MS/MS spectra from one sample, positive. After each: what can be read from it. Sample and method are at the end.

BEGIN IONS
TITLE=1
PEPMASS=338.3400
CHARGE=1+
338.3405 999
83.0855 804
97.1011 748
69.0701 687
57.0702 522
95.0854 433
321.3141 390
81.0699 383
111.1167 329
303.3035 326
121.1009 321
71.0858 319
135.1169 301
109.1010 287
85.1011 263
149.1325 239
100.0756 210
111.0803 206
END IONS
Ion formula C22H44NO+; adduct and structure open. Likely class: Fatty Acyls. (p = 1.00). Retention 342 s.
Peaks: m/z 338.3405 C22H44NO+ (precursor); m/z 321.3141 C22H41O+ (loss of NH3); m/z 303.3035 C22H39+ (loss of H2O + NH3); m/z 149.1325 C11H17+; m/z 135.1169 C10H15+; m/z 121.1009 C9H13+; m/z 111.1167 C8H15+; m/z 111.0803 C7H11O+; m/z 109.1010 C8H13+; m/z 100.0756 C5H10NO+; m/z 97.1011 C7H13+; m/z 95.0854 C7H11+; m/z 85.1011 C6H13+; m/z 83.0855 C6H11+; m/z 81.0699 C6H9+; m/z 71.0858 C5H11+; m/z 69.0701 C5H9+; m/z 57.0702 C4H9+

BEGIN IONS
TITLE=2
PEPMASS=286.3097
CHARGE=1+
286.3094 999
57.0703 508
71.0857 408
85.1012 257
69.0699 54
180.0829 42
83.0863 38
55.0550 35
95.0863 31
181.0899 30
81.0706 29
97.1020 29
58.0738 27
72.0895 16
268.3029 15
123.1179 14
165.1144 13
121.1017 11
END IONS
Ion formula C18H40NO+; adduct and structure open. (p = 1.00). Retention 318 s.
Peaks: m/z 286.3094 C18H40NO+ (precursor); m/z 97.1020 C7H13+; m/z 95.0863 C7H11+; m/z 85.1012 C6H13+; m/z 83.0863 C6H11+; m/z 81.0706 C6H9+; m/z 71.0857 C5H11+; m/z 69.0699 C5H9+; m/z 57.0703 C4H9+; m/z 55.0550 C4H7+

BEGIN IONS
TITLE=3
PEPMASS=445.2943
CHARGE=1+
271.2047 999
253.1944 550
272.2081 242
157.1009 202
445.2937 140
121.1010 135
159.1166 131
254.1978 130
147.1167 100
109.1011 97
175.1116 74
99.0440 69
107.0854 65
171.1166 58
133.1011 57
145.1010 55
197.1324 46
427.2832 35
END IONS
C27H41O5+; most likely C27H40O5 as [M+H]+. No structure assigned. Likely class: Steroids and steroid derivatives. (p = 0.98). Retention 314 s.
Peaks: m/z 445.2937 C27H41O5+ (precursor); m/z 271.2047 C19H27O+; m/z 253.1944 C19H25+; m/z 197.1324 C15H17+; m/z 175.1116 C12H15O+; m/z 171.1166 C13H15+; m/z 159.1166 C12H15+; m/z 157.1009 C12H13+; m/z 147.1167 C11H15+; m/z 145.1010 C11H13+; m/z 133.1011 C10H13+; m/z 121.1010 C9H13+; m/z 109.1011 C8H13+; m/z 107.0854 C8H11+; m/z 99.0440 C5H7O2+

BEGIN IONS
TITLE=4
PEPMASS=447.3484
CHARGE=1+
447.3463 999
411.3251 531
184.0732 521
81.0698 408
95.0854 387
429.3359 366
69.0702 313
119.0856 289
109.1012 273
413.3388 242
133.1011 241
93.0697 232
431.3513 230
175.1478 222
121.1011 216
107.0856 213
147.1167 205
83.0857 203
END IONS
The ion is best explained as C28H47O4+. Retention 338 s.
Peaks: m/z 447.3463 C28H47O4+ (precursor); m/z 429.3359 C28H45O3+ (loss of H2O); m/z 411.3251 C28H43O2+ (loss of 2 H2O); m/z 184.0732 C9H12O4+•; m/z 175.1478 C13H19+; m/z 147.1167 C11H15+; m/z 133.1011 C10H13+; m/z 121.1011 C9H13+; m/z 119.0856 C9H11+; m/z 109.1012 C8H13+; m/z 107.0856 C8H11+; m/z 95.0854 C7H11+; m/z 93.0697 C7H9+; m/z 83.0857 C6H11+; m/z 81.0698 C6H9+; m/z 69.0702 C5H9+

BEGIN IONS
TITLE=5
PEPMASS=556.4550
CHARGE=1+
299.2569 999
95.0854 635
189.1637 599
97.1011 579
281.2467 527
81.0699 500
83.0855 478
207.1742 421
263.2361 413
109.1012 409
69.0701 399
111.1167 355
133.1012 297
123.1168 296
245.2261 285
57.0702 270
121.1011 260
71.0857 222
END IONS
C32H62NO6+; most likely C32H58O6 as [M+NH4]+. No structure assigned. Likely class: Fatty Acyls. (p = 0.90). Retention 341 s.
Peaks: m/z 299.2569 C18H35O3+; m/z 281.2467 C18H33O2+; m/z 263.2361 C18H31O+; m/z 245.2261 C18H29+; m/z 207.1742 C14H23O+; m/z 189.1637 C14H21+; m/z 133.1012 C10H13+; m/z 123.1168 C9H15+; m/z 121.1011 C9H13+; m/z 111.1167 C8H15+; m/z 109.1012 C8H13+; m/z 97.1011 C7H13+; m/z 95.0854 C7H11+; m/z 83.0855 C6H11+; m/z 81.0699 C6H9+; m/z 71.0857 C5H11+; m/z 69.0701 C5H9+; m/z 57.0702 C4H9+

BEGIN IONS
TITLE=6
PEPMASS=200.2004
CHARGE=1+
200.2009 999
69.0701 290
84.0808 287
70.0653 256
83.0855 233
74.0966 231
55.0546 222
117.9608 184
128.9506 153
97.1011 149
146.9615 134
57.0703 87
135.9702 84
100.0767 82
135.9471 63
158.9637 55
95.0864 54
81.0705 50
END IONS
C12H26NO+; most likely C12H25NO as [M+H]+. No structure assigned. (p = 0.94). Retention 324 s.
Peaks: m/z 200.2009 C12H26NO+ (precursor); m/z 100.0767 C5H10NO+; m/z 97.1011 C7H13+; m/z 95.0864 C7H11+; m/z 84.0808 C5H10N+; m/z 83.0855 C6H11+; m/z 81.0705 C6H9+; m/z 74.0966 C4H12N+; m/z 70.0653 C4H8N+; m/z 69.0701 C5H9+; m/z 57.0703 C4H9+; m/z 55.0546 C4H7+

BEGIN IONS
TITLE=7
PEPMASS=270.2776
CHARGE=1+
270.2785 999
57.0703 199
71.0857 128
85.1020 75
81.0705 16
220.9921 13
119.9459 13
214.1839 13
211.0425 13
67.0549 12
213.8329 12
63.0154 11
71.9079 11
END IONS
Ion formula C17H36NO+; adduct and structure open. (p = 1.00). Retention 343 s.
Peaks: m/z 270.2785 C17H36NO+ (precursor); m/z 85.1020 C6H13+; m/z 81.0705 C6H9+; m/z 71.0857 C5H11+; m/z 67.0549 C5H7+; m/z 57.0703 C4H9+

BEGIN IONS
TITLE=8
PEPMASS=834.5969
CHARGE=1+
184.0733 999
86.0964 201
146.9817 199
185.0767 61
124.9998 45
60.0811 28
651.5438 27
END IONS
Lipid PC 40:6 (C48H84NO8P, [M+H]+); chains and positions are not fixed. (p = 0.97). Retention 359 s.
Peaks: m/z 184.0733 C5H15NO4P+; m/z 124.9998 C2H6O4P+; m/z 86.0964 C5H12N+

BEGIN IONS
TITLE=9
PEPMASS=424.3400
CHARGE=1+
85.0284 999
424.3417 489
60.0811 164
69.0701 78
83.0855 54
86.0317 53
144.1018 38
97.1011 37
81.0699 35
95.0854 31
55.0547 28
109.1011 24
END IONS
Ion formula C25H46NO4+; adduct and structure open. Likely class: Fatty Acyls. (p = 1.00). Retention 302 s.
Peaks: m/z 424.3417 C25H46NO4+ (precursor); m/z 85.0284 C4H5O2+; m/z 83.0855 C6H11+; m/z 69.0701 C5H9+; m/z 60.0811 C3H10N+

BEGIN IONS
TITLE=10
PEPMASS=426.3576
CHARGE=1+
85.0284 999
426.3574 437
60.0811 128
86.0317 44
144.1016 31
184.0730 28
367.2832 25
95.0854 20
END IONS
Ion formula C25H48NO4+; adduct and structure open. Likely class: Fatty Acyls. (p = 1.00). Retention 309 s.
Peaks: m/z 426.3574 C25H48NO4+ (precursor); m/z 85.0284 C4H5O2+; m/z 60.0811 C3H10N+

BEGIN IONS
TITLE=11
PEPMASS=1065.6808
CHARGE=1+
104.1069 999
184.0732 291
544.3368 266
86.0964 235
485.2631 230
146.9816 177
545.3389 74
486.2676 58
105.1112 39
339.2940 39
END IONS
Ion formula C52H104N2NaO14P2+; adduct and structure open. Likely class: Glycerophospholipids. (p = 0.99). Retention 312 s.
Peaks: m/z 146.9816 C2H5NaO4P+; m/z 104.1069 C5H14NO+; m/z 86.0964 C5H12N+

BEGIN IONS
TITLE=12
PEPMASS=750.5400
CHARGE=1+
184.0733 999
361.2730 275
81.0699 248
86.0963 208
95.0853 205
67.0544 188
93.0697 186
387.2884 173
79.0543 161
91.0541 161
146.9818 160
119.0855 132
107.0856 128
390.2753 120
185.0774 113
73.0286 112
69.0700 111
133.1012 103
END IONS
Ion formula C43H77NO7P+; adduct and structure open. Likely class: Glycerophospholipids. (p = 1.00). Retention 333 s.
Peaks: m/z 390.2753 C20H41NO4P+; m/z 387.2884 C25H39O3+; m/z 361.2730 C23H37O3+; m/z 184.0733 C5H15NO4P+; m/z 133.1012 C10H13+; m/z 119.0855 C9H11+; m/z 107.0856 C8H11+; m/z 95.0853 C7H11+; m/z 93.0697 C7H9+; m/z 91.0541 C7H7+; m/z 86.0963 C5H12N+; m/z 81.0699 C6H9+; m/z 79.0543 C6H7+; m/z 73.0286 C3H5O2+; m/z 69.0700 C5H9+; m/z 67.0544 C5H7+

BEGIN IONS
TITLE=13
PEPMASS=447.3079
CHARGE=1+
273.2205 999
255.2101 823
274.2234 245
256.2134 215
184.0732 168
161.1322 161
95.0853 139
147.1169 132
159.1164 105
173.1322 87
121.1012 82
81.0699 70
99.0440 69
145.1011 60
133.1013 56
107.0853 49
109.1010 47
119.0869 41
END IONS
C27H43O5+; most likely C27H42O5 as [M+H]+. No structure assigned. (p = 0.93). Retention 317 s.
Ranked candidates for C27H42O5 [M+H]+: CC1COC2(OC3CC4C5CCC6CC(O)CCC6(C)C5CCC4(C)C3C2C)C(O)C1=O (10%); CC1C2C(CC3C4CCC5CC(O)CCC5(C)C4CCC32C)OC12CCC(C(=O)O)CO2 (in silico) (7%); none of these (83%)
Peaks: m/z 273.2205 C19H29O+; m/z 255.2101 C19H27+; m/z 184.0732 C9H12O4+•; m/z 173.1322 C13H17+; m/z 161.1322 C12H17+; m/z 159.1164 C12H15+; m/z 147.1169 C11H15+; m/z 145.1011 C11H13+; m/z 133.1013 C10H13+; m/z 121.1012 C9H13+; m/z 109.1010 C8H13+; m/z 107.0853 C8H11+; m/z 99.0440 C5H7O2+; m/z 95.0853 C7H11+; m/z 81.0699 C6H9+

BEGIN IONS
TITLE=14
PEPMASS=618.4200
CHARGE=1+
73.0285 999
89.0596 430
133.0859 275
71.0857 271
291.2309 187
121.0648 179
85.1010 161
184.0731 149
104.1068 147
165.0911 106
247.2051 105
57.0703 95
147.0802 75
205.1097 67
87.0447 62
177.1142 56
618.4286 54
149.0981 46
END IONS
Ion formula probably C32H60NO10+. (p = 0.63). Retention 329 s.
Peaks: m/z 291.2309 C19H31O2+; m/z 247.2051 C17H27O+; m/z 184.0731 C9H12O4+•; m/z 165.0911 C10H13O2+; m/z 147.0802 C10H11O+; m/z 133.0859 C6H13O3+; m/z 121.0648 C8H9O+; m/z 89.0596 C4H9O2+; m/z 87.0447 C4H7O2+; m/z 85.1010 C6H13+; m/z 73.0285 C3H5O2+; m/z 71.0857 C5H11+; m/z 57.0703 C4H9+

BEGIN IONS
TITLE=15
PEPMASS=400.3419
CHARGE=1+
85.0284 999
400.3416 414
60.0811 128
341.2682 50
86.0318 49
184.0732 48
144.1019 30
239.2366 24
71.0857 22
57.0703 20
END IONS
Ion formula C23H46NO4+; adduct and structure open. Likely class: Fatty Acyls. (p = 1.00). Retention 306 s.
Peaks: m/z 400.3416 C23H46NO4+ (precursor); m/z 341.2682 C20H37O4+ (loss of C3H9N); m/z 85.0284 C4H5O2+; m/z 60.0811 C3H10N+

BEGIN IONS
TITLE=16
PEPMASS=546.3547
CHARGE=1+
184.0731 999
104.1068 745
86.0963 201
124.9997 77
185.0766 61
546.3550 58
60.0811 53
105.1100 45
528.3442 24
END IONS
lysophosphatidylcholine; LPC 20:3; C28H52NO7P; [M+H]+. Retention 306 s.
Peaks: m/z 546.3550 C28H53NO7P+ (precursor); m/z 184.0731 C5H15NO4P+; m/z 124.9997 C2H6O4P+; m/z 104.1068 C5H14NO+; m/z 86.0963 C5H12N+; m/z 60.0811 C3H10N+

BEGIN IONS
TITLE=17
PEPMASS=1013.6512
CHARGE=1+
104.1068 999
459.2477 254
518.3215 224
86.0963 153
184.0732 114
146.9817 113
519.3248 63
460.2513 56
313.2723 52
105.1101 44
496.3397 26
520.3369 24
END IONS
Ion formula C48H100N2NaO14P2+; adduct and structure open. (p = 0.99). Retention 307 s.
Peaks: m/z 146.9817 C2H5NaO4P+; m/z 104.1068 C5H14NO+; m/z 86.0963 C5H12N+

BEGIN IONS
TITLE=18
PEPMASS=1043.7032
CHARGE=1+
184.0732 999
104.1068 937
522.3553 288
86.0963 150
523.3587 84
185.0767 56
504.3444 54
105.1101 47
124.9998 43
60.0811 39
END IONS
Ion formula C52H105N2O14P2+; adduct and structure open. Likely class: Glycerophospholipids. (p = 0.99). Retention 310 s.
Peaks: m/z 184.0732 C5H15NO4P+; m/z 124.9998 C2H6O4P+; m/z 104.1068 C5H14NO+; m/z 86.0963 C5H12N+

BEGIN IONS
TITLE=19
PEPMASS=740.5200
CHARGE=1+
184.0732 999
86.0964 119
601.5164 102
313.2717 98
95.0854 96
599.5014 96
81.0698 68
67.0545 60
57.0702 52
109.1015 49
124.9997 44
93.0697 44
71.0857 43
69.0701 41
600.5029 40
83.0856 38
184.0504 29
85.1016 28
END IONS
Ion formula C41H75NO8P+; adduct and structure open. Likely class: Glycerophospholipids. (p = 0.99). Retention 338 s.
Peaks: m/z 601.5164 C39H69O4+; m/z 599.5014 C39H67O4+; m/z 313.2717 C19H37O3+; m/z 184.0732 C5H15NO4P+; m/z 124.9997 C2H6O4P+; m/z 109.1015 C8H13+; m/z 95.0854 C7H11+; m/z 93.0697 C7H9+; m/z 86.0964 C5H12N+; m/z 81.0698 C6H9+; m/z 71.0857 C5H11+; m/z 69.0701 C5H9+; m/z 67.0545 C5H7+; m/z 57.0702 C4H9+

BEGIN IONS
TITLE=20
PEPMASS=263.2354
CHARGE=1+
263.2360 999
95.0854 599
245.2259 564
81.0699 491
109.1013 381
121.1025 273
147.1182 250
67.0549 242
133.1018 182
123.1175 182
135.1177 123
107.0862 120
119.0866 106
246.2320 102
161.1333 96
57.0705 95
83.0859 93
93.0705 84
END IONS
Ion formula C18H31O+; adduct and structure open. Likely class: Fatty Acyls. (p = 1.00). Retention 357 s.
Peaks: m/z 263.2360 C18H31O+ (precursor); m/z 245.2259 C18H29+ (loss of H2O); m/z 161.1333 C12H17+; m/z 135.1177 C10H15+; m/z 133.1018 C10H13+; m/z 123.1175 C9H15+; m/z 119.0866 C9H11+; m/z 109.1013 C8H13+; m/z 107.0862 C8H11+; m/z 95.0854 C7H11+; m/z 93.0705 C7H9+; m/z 83.0859 C6H11+; m/z 81.0699 C6H9+; m/z 67.0549 C5H7+; m/z 57.0705 C4H9+

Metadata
Species: Homo sapiens
Mass spectrometer: Q Exactive
Preparation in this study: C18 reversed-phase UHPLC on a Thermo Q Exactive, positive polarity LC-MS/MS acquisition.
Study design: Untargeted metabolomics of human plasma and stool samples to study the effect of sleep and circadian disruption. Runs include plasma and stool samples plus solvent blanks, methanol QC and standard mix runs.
Material: blood plasma
Method: C18 RP-UHPLC, positive mode, Q Exactive
Title: ONR HumanStudy
Tags: Sleep
